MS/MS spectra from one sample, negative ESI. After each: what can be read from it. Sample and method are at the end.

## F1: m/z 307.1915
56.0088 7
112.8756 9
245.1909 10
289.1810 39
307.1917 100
Ion formula C18H27O4-; adduct and structure open. Collision energy 27.5.
Peak formulas, by exact mass: 307.1917 = C18H27O4- precursor | 289.1810 = C18H25O3- | 245.1909 = C17H25O-

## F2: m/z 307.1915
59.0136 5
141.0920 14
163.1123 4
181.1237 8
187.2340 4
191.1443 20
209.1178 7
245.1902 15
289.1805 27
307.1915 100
Ion formula C18H27O4-; adduct and structure open. Collision energy 27.5.
Peak formulas, by exact mass: 307.1915 = C18H27O4- precursor | 289.1805 = C18H25O3- | 209.1178 = C12H17O3- | 191.1443 = C13H19O- | 181.1237 = C11H17O2- | 163.1123 = C11H15O- | 141.0920 = C8H13O2- | 59.0136 = C2H3O2-

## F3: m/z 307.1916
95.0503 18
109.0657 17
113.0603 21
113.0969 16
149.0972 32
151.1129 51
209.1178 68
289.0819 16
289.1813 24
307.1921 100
Ion formula C18H27O4-; adduct and structure open. Likely class: Fatty Acyls. Collision energy 27.5.
Peak formulas, by exact mass: 307.1921 = C18H27O4- precursor | 289.1813 = C18H25O3- | 209.1178 = C12H17O3- | 151.1129 = C10H15O- | 149.0972 = C10H13O- | 113.0969 = C7H13O- | 113.0603 = C6H9O2- | 109.0657 = C7H9O- | 95.0503 = C6H7O-

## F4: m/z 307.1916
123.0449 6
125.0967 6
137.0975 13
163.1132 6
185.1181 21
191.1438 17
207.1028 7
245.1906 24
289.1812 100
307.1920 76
Ion formula C18H27O4-; adduct and structure open. Collision energy 27.5.
Peak formulas, by exact mass: 307.1920 = C18H27O4- precursor | 289.1812 = C18H25O3- | 245.1906 = C17H25O- | 207.1028 = C12H15O3- | 191.1438 = C13H19O- | 185.1181 = C10H17O3- | 163.1132 = C11H15O- | 137.0975 = C9H13O- | 125.0967 = C8H13O- | 123.0449 = C7H7O2-

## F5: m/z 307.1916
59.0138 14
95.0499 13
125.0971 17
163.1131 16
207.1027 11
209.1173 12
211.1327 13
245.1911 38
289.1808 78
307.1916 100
Ion formula C18H27O4-; adduct and structure open. Collision energy 27.5.
Peak formulas, by exact mass: 307.1916 = C18H27O4- precursor | 289.1808 = C18H25O3- | 245.1911 = C17H25O- | 207.1027 = C12H15O3- | 163.1131 = C11H15O- | 125.0971 = C8H13O- | 95.0499 = C6H7O- | 59.0138 = C2H3O2-

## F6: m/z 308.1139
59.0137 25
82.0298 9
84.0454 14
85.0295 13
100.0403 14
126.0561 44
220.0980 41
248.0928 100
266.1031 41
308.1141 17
Ion formula C15H18NO6-; adduct and structure open. Collision energy 27.5.
Peak formulas, by exact mass: 308.1141 = C15H18NO6- precursor | 266.1031 = C13H16NO5- | 248.0928 = C13H14NO4- | 220.0980 = C12H14NO3- | 126.0561 = C6H8NO2- | 100.0403 = C4H6NO2- | 85.0295 = C4H5O2- | 84.0454 = C4H6NO- | 82.0298 = C4H4NO- | 59.0137 = C2H3O2-

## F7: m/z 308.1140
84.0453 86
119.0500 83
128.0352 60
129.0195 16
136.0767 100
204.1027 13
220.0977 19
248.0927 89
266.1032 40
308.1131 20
Ion formula C15H18NO6-; adduct and structure open. Collision energy 27.5.
Peak formulas, by exact mass: 308.1131 = C15H18NO6- precursor | 266.1032 = C13H16NO5- | 248.0927 = C13H14NO4- | 220.0977 = C12H14NO3- | 204.1027 = C12H14NO2- | 136.0767 = C8H10NO- | 129.0195 = C5H5O4- | 128.0352 = C5H6NO3- | 119.0500 = C8H7O- | 84.0453 = C4H6NO-

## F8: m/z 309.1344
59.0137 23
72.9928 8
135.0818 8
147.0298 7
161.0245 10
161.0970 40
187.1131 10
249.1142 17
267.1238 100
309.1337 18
Ion formula C16H21O6-; adduct and structure open. Collision energy 27.5.
Peak formulas, by exact mass: 309.1337 = C16H21O6- precursor | 267.1238 = C14H19O5- | 249.1142 = C14H17O4- | 187.1131 = C13H15O- | 161.0970 = C11H13O- | 161.0245 = C9H5O3- | 147.0298 = C5H7O5- | 135.0818 = C9H11O- | 72.9928 = C2HO3- | 59.0137 = C2H3O2-

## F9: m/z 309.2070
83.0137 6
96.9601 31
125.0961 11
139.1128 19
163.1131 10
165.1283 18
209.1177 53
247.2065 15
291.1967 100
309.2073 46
Ion formula C18H29O4-; adduct and structure open. Likely class: Fatty Acyls. Collision energy 27.5.
Peak formulas, by exact mass: 309.2073 = C18H29O4- precursor | 291.1967 = C18H27O3- | 247.2065 = C17H27O- | 209.1177 = C12H17O3- | 165.1283 = C11H17O- | 163.1131 = C11H15O- | 139.1128 = C9H15O- | 83.0137 = C4H3O2-

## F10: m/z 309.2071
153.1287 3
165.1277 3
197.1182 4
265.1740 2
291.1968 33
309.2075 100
Ion formula C18H29O4-; adduct and structure open. Collision energy 27.5.
Peak formulas, by exact mass: 309.2075 = C18H29O4- precursor | 291.1968 = C18H27O3- | 197.1182 = C11H17O3- | 153.1287 = C10H17O-

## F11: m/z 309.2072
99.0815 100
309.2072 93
Ion formula C18H29O4-; adduct and structure open. Collision energy 27.5.
Peak formulas, by exact mass: 309.2072 = C18H29O4- precursor | 99.0815 = C6H11O-

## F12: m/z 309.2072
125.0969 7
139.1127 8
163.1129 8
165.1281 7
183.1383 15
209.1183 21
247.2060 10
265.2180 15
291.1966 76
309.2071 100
Ion formula C18H29O4-; adduct and structure open. Likely class: Fatty Acyls. Collision energy 27.5.
Peak formulas, by exact mass: 309.2071 = C18H29O4- precursor | 291.1966 = C18H27O3- | 265.2180 = C17H29O2- | 209.1183 = C12H17O3- | 165.1281 = C11H17O- | 163.1129 = C11H15O- | 139.1127 = C9H15O- | 125.0969 = C8H13O-

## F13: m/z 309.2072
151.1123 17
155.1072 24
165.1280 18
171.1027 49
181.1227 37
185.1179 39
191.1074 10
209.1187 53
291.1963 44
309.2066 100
Ion formula C18H29O4-; adduct and structure open. Collision energy 27.5.
Peak formulas, by exact mass: 309.2066 = C18H29O4- precursor | 291.1963 = C18H27O3- | 209.1187 = C12H17O3- | 191.1074 = C12H15O2- | 185.1179 = C10H17O3- | 171.1027 = C9H15O3- | 165.1280 = C11H17O- | 155.1072 = C9H15O2- | 151.1123 = C10H15O-

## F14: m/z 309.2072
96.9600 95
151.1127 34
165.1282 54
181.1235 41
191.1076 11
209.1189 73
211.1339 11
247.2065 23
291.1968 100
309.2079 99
Ion formula C18H29O4-; adduct and structure open. Likely class: Fatty Acyls. Collision energy 27.5.
Peak formulas, by exact mass: 309.2079 = C18H29O4- precursor | 291.1968 = C18H27O3- | 247.2065 = C17H27O- | 211.1339 = C12H19O3- | 209.1189 = C12H17O3- | 191.1076 = C12H15O2- | 181.1235 = C11H17O2- | 165.1282 = C11H17O- | 151.1127 = C10H15O-

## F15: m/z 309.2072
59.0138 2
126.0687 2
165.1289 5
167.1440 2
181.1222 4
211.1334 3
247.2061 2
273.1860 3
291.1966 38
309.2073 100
Ion formula C18H29O4-; adduct and structure open. Likely class: Fatty Acyls. Collision energy 27.5.
Peak formulas, by exact mass: 309.2073 = C18H29O4- precursor | 291.1966 = C18H27O3- | 273.1860 = C18H25O2- | 211.1334 = C12H19O3- | 167.1440 = C11H19O- | 165.1289 = C11H17O- | 59.0138 = C2H3O2-

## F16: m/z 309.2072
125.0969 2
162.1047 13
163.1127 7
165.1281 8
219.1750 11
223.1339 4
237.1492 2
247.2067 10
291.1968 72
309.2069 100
Ion formula C18H29O4-; adduct and structure open. Likely class: Fatty Acyls. Collision energy 27.5.
Peak formulas, by exact mass: 309.2069 = C18H29O4- precursor | 291.1968 = C18H27O3- | 247.2067 = C17H27O- | 223.1339 = C13H19O3- | 219.1750 = C15H23O- | 165.1281 = C11H17O- | 163.1127 = C11H15O- | 162.1047 = C11H14O-•

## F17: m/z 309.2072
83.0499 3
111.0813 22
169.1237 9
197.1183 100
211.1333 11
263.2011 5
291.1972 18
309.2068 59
Ion formula C18H29O4-; adduct and structure open. Collision energy 27.5.
Peak formulas, by exact mass: 309.2068 = C18H29O4- precursor | 291.1972 = C18H27O3- | 197.1183 = C11H17O3- | 169.1237 = C10H17O2- | 111.0813 = C7H11O-

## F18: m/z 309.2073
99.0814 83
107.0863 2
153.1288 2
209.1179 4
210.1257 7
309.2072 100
Ion formula C18H29O4-; adduct and structure open. Collision energy 27.5.
Peak formulas, by exact mass: 309.2072 = C18H29O4- precursor | 209.1179 = C12H17O3- | 99.0814 = C6H11O-

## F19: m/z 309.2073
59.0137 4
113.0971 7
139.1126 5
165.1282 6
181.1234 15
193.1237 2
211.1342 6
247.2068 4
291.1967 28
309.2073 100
Ion formula C18H29O4-; adduct and structure open. Collision energy 27.5.
Peak formulas, by exact mass: 309.2073 = C18H29O4- precursor | 291.1967 = C18H27O3- | 247.2068 = C17H27O- | 211.1342 = C12H19O3- | 193.1237 = C12H17O2- | 181.1234 = C11H17O2- | 165.1282 = C11H17O- | 139.1126 = C9H15O- | 113.0971 = C7H13O- | 59.0137 = C2H3O2-

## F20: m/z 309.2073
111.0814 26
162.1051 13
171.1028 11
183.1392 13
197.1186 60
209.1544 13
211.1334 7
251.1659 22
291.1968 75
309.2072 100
Ion formula C18H29O4-; adduct and structure open. Collision energy 27.5.
Peak formulas, by exact mass: 309.2072 = C18H29O4- precursor | 291.1968 = C18H27O3- | 251.1659 = C15H23O3- | 211.1334 = C12H19O3- | 209.1544 = C13H21O2- | 197.1186 = C11H17O3- | 183.1392 = C11H19O2- | 171.1028 = C9H15O3- | 162.1051 = C11H14O-• | 111.0814 = C7H11O-

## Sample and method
Study organism: Selaginella moellendorffii
Acquired on: Q Exactive
Title: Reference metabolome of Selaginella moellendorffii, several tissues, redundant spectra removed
